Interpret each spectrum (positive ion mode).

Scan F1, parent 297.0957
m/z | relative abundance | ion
297.0960 | 100 | C8H18N4O6P+ precursor
192.0534 | 76 | C5H11N3O3P+
238.0591 | 35 | C6H13N3O5P+ (C2H5NO lost)
166.0455 | 35 | 
280.0694 | 31 | C8H15N3O6P+ (NH3 lost)
255.0853 | 27 | C6H16N4O5P+ (C2H2O lost)
279.0849 | 24 | C8H16N4O5P+ (H2O lost)
70.0658 | 23 | C4H8N+
262.0592 | 22 | C8H13N3O5P+ (H2O + NH3 lost)
234.0636 | 20 | C7H13N3O4P+ (CH5NO2 lost)
115.0872 | 18 | C5H11N2O+
158.0813 | 17 | C7H12NO3+
157.0973 | 13 | C7H13N2O2+
217.1296 | 13 | C8H17N4O3+ (HPO3 lost)
199.1190 | 10 | C8H15N4O2+ (H3PO4 lost)
192.0247 | 10 | 
175.1191 | 9 | C6H15N4O2+
112.0872 | 9 | C5H10N3+
116.0709 | 9 | C5H10NO2+
279.2321 | 7 | 
217.9455 | 6 | 
136.0869 | 6 | C7H10N3+
Annotation: Likely formula C8H17N4O6P ([M+H]+, ion C8H18N4O6P+). Class: Carboxylic acids and derivatives. Confidence 0.98. RT = 3.8 min.
Structure candidates for C8H17N4O6P [M+H]+, most likely first: CC(=O)NC(CCCN=C(N)NP(=O)(O)O)C(=O)O (in silico): 20% | none of these: 80%

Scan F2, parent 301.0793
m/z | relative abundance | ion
129.0661 | 100 | C5H9N2O2+
147.0766 | 47 | C5H11N2O3+
112.0398 | 28 | C5H6NO2+
301.0795 | 24 | C8H18N2O8P+ precursor
83.0610 | 10 | C4H7N2+
88.0400 | 8 | C3H6NO2+
173.0215 | 7 | C3H10O6P+
98.9847 | 6 | H4O4P+
Annotation: Composition C8H18N2O8P+; not identified further. Another ion of the same compound would help confirm this. Confidence 0.98. RT = 3.7 min

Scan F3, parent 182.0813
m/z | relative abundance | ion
136.0758 | 100 | C8H10NO+ (CH2O2 lost)
165.0547 | 59 | C9H9O3+ (NH3 lost)
123.0444 | 31 | C7H7O2+ (C2H5NO lost)
147.0442 | 19 | C9H7O2+ (H2O + NH3 lost)
119.0495 | 14 | C8H7O+ (CH5NO2 lost)
182.0814 | 7 | C9H12NO3+ precursor
Annotation: C9H11NO3, seen as [M+H]+. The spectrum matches Tyrosine, NC(Cc1ccc(O)cc1)C(=O)O (MSI level 2). RT = 4.2 min

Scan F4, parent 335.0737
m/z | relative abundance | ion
98.9847 | 100 | H4O4P+
261.0370 | 44 | C6H14O9P+ (C3H6O2 lost)
173.0210 | 38 | C3H10O6P+
335.0736 | 21 | C9H20O11P+ precursor
109.0288 | 17 | C6H5O2+
81.0341 | 10 | C5H5O+
163.0603 | 9 | C6H11O5+
127.0394 | 5 | C6H7O3+
Annotation: Likely formula C9H19O11P ([M+H]+, ion C9H20O11P+). Confidence 1.00. RT = 3.9 min.
Structure candidates for C9H19O11P [M+H]+, most likely first: Glycerylphosphoinositol, O=P(O)(OCC(O)CO)OC1C(O)C(O)C(O)C(O)C1O: 39% | O=P(O)(OCC(O)CO)OC1OC(CO)C(O)C(O)C1O: 4% | O=P(O)(OC(CO)CO)OC1C(O)C(O)C(O)C(O)C1O (in silico): 3% | none of these: 54%

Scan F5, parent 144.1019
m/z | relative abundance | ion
98.0606 | 100 | C5H8NO+ (C2H6O lost)
84.9603 | 79 | 
144.1020 | 66 | C7H14NO2+ precursor
98.0970 | 63 | C6H12N+ (CH2O2 lost)
102.0555 | 38 | C4H8NO2+ (C3H6 lost)
56.0503 | 16 | C3H6N+ (C4H8O2 lost)
74.0607 | 11 | C3H8NO+ (C4H6O lost)
70.0658 | 10 | C4H8N+ (C3H6O2 lost)
102.9707 | 9 | 
97.9919 | 4 | 
116.0023 | 4 | 
Annotation: Composition C7H14NO2+; not identified further. Confidence 0.99. RT = 3.9 min

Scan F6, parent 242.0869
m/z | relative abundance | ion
143.0340 | 100 | C6H7O4+ (CH9NO4 lost)
115.0394 | 21 | C5H7O3+
207.0498 | 15 | C7H11O7+ (H2O + NH3 lost)
161.0445 | 15 | C6H9O5+ (CH7NO3 lost)
99.0446 | 10 | C5H7O2+
133.0498 | 9 | C5H9O4+
111.0080 | 9 | C5H3O3+
179.0551 | 7 | C6H11O6+ (CH5NO2 lost)
182.9025 | 5 | 
87.0446 | 5 | C4H7O2+
61.0404 | 5 | 
73.0291 | 4 | C3H5O2+
Annotation: Likely formula C7H12O8 ([M+NH4]+, ion C7H16NO8+). Class: Organooxygen compounds. Confidence 1.00. RT = 3.7 min.
Structure candidates for C7H12O8 [M+NH4]+, most likely first: 2,3,5-trihydroxy-4-methoxyhexanedioic acid, COC(C(O)C(=O)O)C(O)C(O)C(=O)O: 5% | O=COCC(O)C(O)C(O)C(O)C(=O)O (in silico): 5% | 2,3,4-trihydroxy-5-methoxyhexanedioic acid, COC(C(=O)O)C(O)C(O)C(O)C(=O)O (in silico): 3% | none of these: 87%

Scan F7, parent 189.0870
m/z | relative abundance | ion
130.0501 | 100 | C5H8NO3+ (C2H5NO lost)
84.0450 | 19 | C4H6NO+
86.0970 | 12 | 
172.0604 | 9 | C7H10NO4+ (NH3 lost)
147.0765 | 6 | C5H11N2O3+ (C2H2O lost)
Annotation: C7H12N2O4, seen as [M+H]+. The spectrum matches Aceglutamide, CC(=O)NC(CCC(N)=O)C(=O)O (MSI level 2). RT = 4.0 min

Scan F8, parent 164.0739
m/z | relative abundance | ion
133.0320 | 100 | C5H9O2S+ (CH5N lost)
118.0688 | 89 | C5H12NS+ (CH2O2 lost)
70.0658 | 66 | C4H8N+ (C2H6O2S lost)
164.0743 | 50 | C6H14NO2S+ precursor
116.0710 | 44 | C5H10NO2+ (CH4S lost)
146.0303 | 29 | 
128.0197 | 15 | 
61.0113 | 11 | C2H5S+
119.9753 | 10 | 
118.0350 | 7 | 
118.9679 | 6 | 
128.0343 | 5 | 
123.9454 | 5 | 
77.0863 | 4 | 
53.0237 | 4 | 
Annotation: Composition C6H14NO2S+; not identified further. Confidence 1.00. RT = 4.0 min

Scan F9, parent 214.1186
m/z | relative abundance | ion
99.0558 | 100 | C4H7N2O+
197.0922 | 84 | C9H13N2O3+ (NH3 lost)
116.0710 | 69 | C5H10NO2+ (C4H6N2O lost)
156.0656 | 66 | C7H10NO3+ (C2H6N2 lost)
214.1183 | 32 | C9H16N3O3+ precursor
70.0658 | 20 | C4H8N+
128.0709 | 17 | C6H10NO2+ (C3H6N2O lost)
190.9862 | 15 | 
172.9761 | 14 | 
141.0007 | 13 | 
180.0658 | 11 | 
173.0013 | 10 | 
134.0603 | 9 | C8H8NO+ (CH8N2O2 lost)
128.9511 | 8 | 
191.0117 | 7 | 
56.9655 | 6 | 
128.9861 | 6 | 
158.0275 | 6 | 
146.9611 | 5 | 
154.9899 | 5 | 
100.9914 | 4 | 
144.9807 | 4 | 
Annotation: Likely formula C9H15N3O3 ([M+H]+, ion C9H16N3O3+). Class: Carboxylic acids and derivatives. Confidence 0.96. RT = 3.7 min

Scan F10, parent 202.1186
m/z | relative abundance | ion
100.0762 | 100 | C5H10NO+
158.1289 | 25 | C7H16N3O+ (CO2 lost)
178.9698 | 18 | 
183.9753 | 6 | 
131.9745 | 6 | 
60.0451 | 5 | C2H6NO+
72.0814 | 5 | C4H10N+
Annotation: Composition C8H16N3O3+; not identified further. Confidence 0.95. RT = 3.8 min

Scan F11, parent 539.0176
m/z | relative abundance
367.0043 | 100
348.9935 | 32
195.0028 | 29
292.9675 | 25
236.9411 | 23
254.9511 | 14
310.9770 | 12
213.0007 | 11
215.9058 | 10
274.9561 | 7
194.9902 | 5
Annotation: Not annotated. RT = 4.0 min

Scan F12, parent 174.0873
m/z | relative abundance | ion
114.0553 | 100 | C5H8NO2+ (CH4N2O lost)
174.0874 | 25 | C6H12N3O3+ precursor
70.0658 | 20 | C4H8N+
131.9745 | 12 | 
132.9585 | 10 | 
113.9641 | 10 | 
149.0007 | 10 | 
130.9905 | 5 | 
132.9823 | 5 | 
150.9690 | 5 | 
Annotation: Composition C6H12N3O3+; not identified further. Confidence 0.93. RT = 3.7 min

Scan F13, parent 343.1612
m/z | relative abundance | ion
245.1134 | 100 | C10H17N2O5+ (C4H6N2O lost)
70.0658 | 68 | C4H8N+
343.1611 | 26 | C14H23N4O6+ precursor
99.0559 | 23 | C4H7N2O+
285.1079 | 12 | C12H17N2O6+ (C2H6N2 lost)
187.1082 | 9 | C8H15N2O3+
128.0707 | 7 | C6H10NO2+
157.0609 | 6 | C6H9N2O3+
221.1411 | 5 | C11H17N4O+
326.1342 | 4 | C14H20N3O6+ (NH3 lost)
Annotation: Likely formula C14H22N4O6 ([M+H]+, ion C14H23N4O6+). Confidence 0.87. RT = 3.9 min

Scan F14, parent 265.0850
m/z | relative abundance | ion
144.0657 | 100 | C6H10NO3+
265.0854 | 17 | C9H17N2O5S+ precursor
160.0429 | 12 | C6H10NO2S+
176.0379 | 11 | C6H10NO3S+ (C3H7NO2 lost)
98.0606 | 10 | C5H8NO+
134.0273 | 9 | C4H8NO2S+
193.0036 | 6 | 
219.0800 | 5 | C8H15N2O3S+ (CH2O2 lost)
223.0751 | 4 | C7H15N2O4S+ (C2H2O lost)
Annotation: Likely formula C9H16N2O5S ([M+H]+, ion C9H17N2O5S+). Confidence 1.00. RT = 3.7 min

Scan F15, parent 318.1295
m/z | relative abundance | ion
318.1296 | 100 | C12H20N3O7+ precursor
171.0765 | 75 | C7H11N2O3+
214.0711 | 64 | C9H12NO5+
168.0656 | 34 | C8H10NO3+
130.0501 | 33 | C5H8NO3+
84.0450 | 25 | C4H6NO+
196.0605 | 19 | C9H10NO4+
189.0870 | 8 | C7H13N2O4+
148.0609 | 8 | C5H10NO4+
276.9508 | 7 | 
260.0764 | 6 | C10H14NO7+ (C2H6N2 lost)
269.1235 | 6 | 
220.9181 | 6 | 
229.1883 | 6 | 
191.1874 | 6 | 
79.9963 | 5 | 
172.2001 | 5 | 
81.9488 | 5 | 
136.0021 | 5 | 
Annotation: Likely formula C12H19N3O7 ([M+H]+, ion C12H20N3O7+). Confidence 0.91. RT = 4.0 min

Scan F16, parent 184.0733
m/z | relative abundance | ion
184.0736 | 100 | C5H15NO4P+ precursor
86.0971 | 24 | C5H12N+ (H3PO4 lost)
125.0001 | 17 | C2H6O4P+ (C3H9N lost)
113.9639 | 7 | 
60.0814 | 6 | C3H10N+
142.9320 | 4 | 
126.0917 | 4 | 
160.9531 | 3 | 
114.9678 | 3 | 
114.9641 | 3 | 
141.9588 | 2 | 
142.9619 | 2 | 
138.0550 | 2 | 
97.9693 | 2 | 
131.9743 | 2 | 
136.9591 | 1 | 
160.9787 | 1 | 
78.0916 | 1 | 
159.8994 | 1 | 
55.0642 | 1 | 
Annotation: Composition C5H15NO4P+; not identified further. Confidence 0.99. RT = 3.8 min

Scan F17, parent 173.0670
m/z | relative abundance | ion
87.0559 | 100 | C3H7N2O+ (C2H2N2O2 lost)
113.0350 | 73 | C4H5N2O2+ (CH4N2O lost)
130.0614 | 63 | C4H8N3O2+ (HNCO lost)
131.9745 | 50 | 
55.0298 | 23 | C2H3N2+
149.9851 | 14 | 
128.9510 | 12 | 
154.9905 | 10 | 
98.9847 | 8 | 
61.0404 | 7 | 
146.9615 | 5 | 
150.0144 | 5 | 
109.1016 | 4 | 
Annotation: Likely formula C5H8N4O3 ([M+H]+, ion C5H9N4O3+). Confidence 0.94. RT = 3.7 min

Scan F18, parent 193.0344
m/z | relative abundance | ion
129.0186 | 100 | C5H5O4+ (CH2O2 + H2O lost)
139.0027 | 47 | 
157.0134 | 34 | C6H5O5+ (2 H2O lost)
111.0081 | 9 | C5H3O3+ (CH6O4 lost)
147.0290 | 8 | C5H7O5+ (CH2O2 lost)
68.9978 | 5 | C3HO2+
115.0030 | 4 | C4H3O4+ (C2H6O3 lost)
Annotation: Neutral formula C6H8O7 ([M+H]+); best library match Citric acid, SMILES O=C(O)CC(O)(CC(=O)O)C(=O)O. RT = 4.1 min

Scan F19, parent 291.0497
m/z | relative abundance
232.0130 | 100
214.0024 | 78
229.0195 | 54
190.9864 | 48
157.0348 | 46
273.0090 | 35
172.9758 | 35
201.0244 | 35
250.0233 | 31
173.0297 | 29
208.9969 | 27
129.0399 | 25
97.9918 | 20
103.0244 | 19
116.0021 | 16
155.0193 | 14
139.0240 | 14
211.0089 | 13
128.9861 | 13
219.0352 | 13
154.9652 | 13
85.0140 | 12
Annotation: No confident match or formula. RT = 3.7 min

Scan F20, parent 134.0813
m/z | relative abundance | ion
106.0867 | 100 | C4H12NO2+ (CO lost)
88.0763 | 91 | C4H10NO+ (CH2O2 lost)
116.0710 | 71 | C5H10NO2+ (H2O lost)
70.0658 | 36 | C4H8N+ (CH2O2 + H2O lost)
134.0815 | 12 | C5H12NO3+ precursor
72.0451 | 6 | C3H6NO+ (C2H6O2 lost)
Annotation: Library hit: N,N-Bis(2-hydroxyethyl)formamide; C5H11NO3; [M+H]+; O=CN(CCO)CCO. RT = 3.8 min

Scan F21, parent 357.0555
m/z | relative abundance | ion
357.0561 | 100 | C9H19NaO11P+ precursor
176.9924 | 57 | C3H7NaO5P+
265.0081 | 25 | C6H11NaO8P+ (C3H8O3 lost)
203.0527 | 24 | C6H12NaO6+
195.0031 | 19 | C3H9NaO6P+
301.0164 | 14 | 
283.0187 | 6 | C6H13NaO9P+ (C3H6O2 lost)
220.2048 | 6 | 
261.9374 | 4 | 
339.0460 | 4 | C9H17NaO10P+ (H2O lost)
73.0473 | 4 | 
68.9678 | 4 | 
73.0045 | 4 | 
230.7927 | 3 | 
81.9052 | 3 | 
Annotation: Likely formula C9H19O11P ([M+Na]+, ion C9H19NaO11P+). Confidence 0.96. RT = 3.9 min.
Structure candidates for C9H19O11P [M+Na]+, most likely first: Glycerylphosphoinositol, O=P(O)(OCC(O)CO)OC1C(O)C(O)C(O)C(O)C1O: 38% | O=P(O)(OC(CO)CO)OC1C(O)C(O)C(O)C(O)C1O (in silico): 5% | O=P(O)(OCC(O)CO)OC1OC(CO)C(O)C(O)C1O: 4% | none of these: 53%

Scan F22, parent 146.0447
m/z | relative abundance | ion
128.0345 | 100 | C5H6NO3+ (H2O lost)
100.0399 | 35 | C4H6NO2+ (CH2O2 lost)
82.0293 | 23 | C4H4NO+ (CH2O2 + H2O lost)
72.0450 | 11 | C3H6NO+ (C2H2O3 lost)
146.0452 | 6 | C5H8NO4+ precursor
123.9764 | 4 | 
124.9890 | 4 | 
Annotation: Composition C5H8NO4+; not identified further. Confidence 1.00. RT = 4.1 min.
Structure candidates for C5H7NO4 [M+H]+, most likely first: 2-iminopentanedioic acid, N=C(CCC(=O)O)C(=O)O: 12% | none of these: 88%

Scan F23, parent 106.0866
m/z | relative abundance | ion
88.0763 | 100 | C4H10NO+ (H2O lost)
106.0867 | 86 | C4H12NO2+ precursor
70.0658 | 60 | C4H8N+ (2 H2O lost)
60.0451 | 21 | C2H6NO+ (C2H6O lost)
64.8981 | 6 | 
94.0611 | 5 | 
54.9586 | 5 | 
Annotation: Composition C4H12NO2+; not identified further. Class: Organonitrogen compounds. May be an in-source fragment. Confidence 1.00. RT = 3.8 min

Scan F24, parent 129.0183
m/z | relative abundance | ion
68.9978 | 100 | C3HO2+ (C2H4O2 lost)
129.0185 | 15 | C5H5O4+ precursor
87.0081 | 12 | C3H3O3+ (C2H2O lost)
88.0237 | 12 | 
97.0290 | 8 | 
111.0079 | 5 | C5H3O3+ (H2O lost)
Annotation: Tentative composition C5H5O4+. May be an in-source fragment. Confidence 0.73. RT = 4.1 min

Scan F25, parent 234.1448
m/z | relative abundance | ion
130.0501 | 100 | C5H8NO3+
172.0604 | 51 | 
189.0872 | 38 | C7H13N2O4+ (C2H7N lost)
84.0448 | 12 | C4H6NO+
147.0766 | 11 | C5H11N2O3+ (C4H9NO lost)
210.9511 | 11 | 
216.0011 | 8 | 
215.9122 | 7 | 
171.0761 | 7 | C7H11N2O3+ (C2H9NO lost)
165.9557 | 7 | 
84.9604 | 5 | 
113.0082 | 5 | 
Annotation: Composition C9H20N3O4+; not identified further. Confidence 1.00. RT = 4.0 min

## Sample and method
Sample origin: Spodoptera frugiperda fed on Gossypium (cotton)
Acquired on: Q Exactive
Preparation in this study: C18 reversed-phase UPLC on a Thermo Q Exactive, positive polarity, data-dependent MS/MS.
Sample: material: larval midgut content; method: C18 reversed phase UPLC, positive mode, Q Exactive
Title: Massive Cotton pos gutcontent faeces
Accession: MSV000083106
